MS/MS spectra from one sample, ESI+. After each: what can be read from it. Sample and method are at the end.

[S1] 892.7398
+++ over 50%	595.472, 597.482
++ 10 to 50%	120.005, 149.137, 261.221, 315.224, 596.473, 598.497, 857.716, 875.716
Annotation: triacylglycerol; TG 54:8; C57H94O6; [M+NH4]+. Retention time: 549 s.

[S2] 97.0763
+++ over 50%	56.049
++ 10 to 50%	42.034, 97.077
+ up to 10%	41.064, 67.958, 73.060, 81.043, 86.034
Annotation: Peaks explained: 56.049 C3H6N+, 42.034 C2H4N+. The ion is C5H9N2+. Retention time: 577 s.

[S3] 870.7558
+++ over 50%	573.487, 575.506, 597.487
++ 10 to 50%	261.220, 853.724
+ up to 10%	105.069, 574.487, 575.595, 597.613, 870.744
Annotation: Ion C55H100NO6+, likely [M+NH4]+ of C55H96O6; structure open. Class: Glycerolipids. Retention time: 595 s.

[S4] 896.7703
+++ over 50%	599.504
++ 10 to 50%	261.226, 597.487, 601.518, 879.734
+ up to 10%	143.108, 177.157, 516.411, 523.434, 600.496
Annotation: Fragments: 600.496 C38H66NO4+, 597.487 C39H65O4+, 523.434 C32H59O5+. Lipid: TG 54:6 (C57H98O6, [M+NH4]+). Retention time: 601 s.

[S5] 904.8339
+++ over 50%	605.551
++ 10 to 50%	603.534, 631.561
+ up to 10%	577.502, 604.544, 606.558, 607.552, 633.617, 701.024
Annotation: triacylglycerol; TG 54:2; C57H106O6; [M+NH4]+. Retention time: 683 s.

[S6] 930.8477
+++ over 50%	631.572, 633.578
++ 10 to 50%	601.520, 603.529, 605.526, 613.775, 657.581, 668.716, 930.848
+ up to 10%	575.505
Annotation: The ion is C59H112NO6+. Retention time: 686 s.

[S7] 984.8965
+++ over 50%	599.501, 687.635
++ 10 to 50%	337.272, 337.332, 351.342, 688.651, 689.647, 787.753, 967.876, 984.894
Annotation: Fragments: 599.501 C39H67O4+, 337.272 C21H37O3+. The ion is C63H118NO6+. Retention time: 709 s.

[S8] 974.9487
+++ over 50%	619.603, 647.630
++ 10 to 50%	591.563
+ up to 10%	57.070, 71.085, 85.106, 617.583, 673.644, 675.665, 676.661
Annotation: Fragments: 647.630 C43H83O3+, 71.085 C5H11+. Ion formula probably C63H124NO5+. Retention time: 729 s.

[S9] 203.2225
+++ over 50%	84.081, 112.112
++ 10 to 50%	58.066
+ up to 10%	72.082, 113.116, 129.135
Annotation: [M+H]+ of Spermine (C10H26N4); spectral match. NCCCNCCCCNCCCN. (Organic nitrogen compounds / Organonitrogen compounds). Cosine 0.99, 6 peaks. Retention time: 759 s.

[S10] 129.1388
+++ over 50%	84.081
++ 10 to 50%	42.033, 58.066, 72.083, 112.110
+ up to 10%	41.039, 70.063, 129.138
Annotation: Assigned ions: 84.081 C5H10N+, 58.066 C3H8N+, 42.033 C2H4N+. The ion is C7H17N2+. Class: Organonitrogen compounds. May be an in-source fragment. Retention time: 759 s.

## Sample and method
Species: Mus musculus
Method: Q-TOF positive mode, MS/MS, CSH column
Title: Metabolomics Workbench ST000321 - GNPS - Effects of LGG on current drinkers gut metabolism
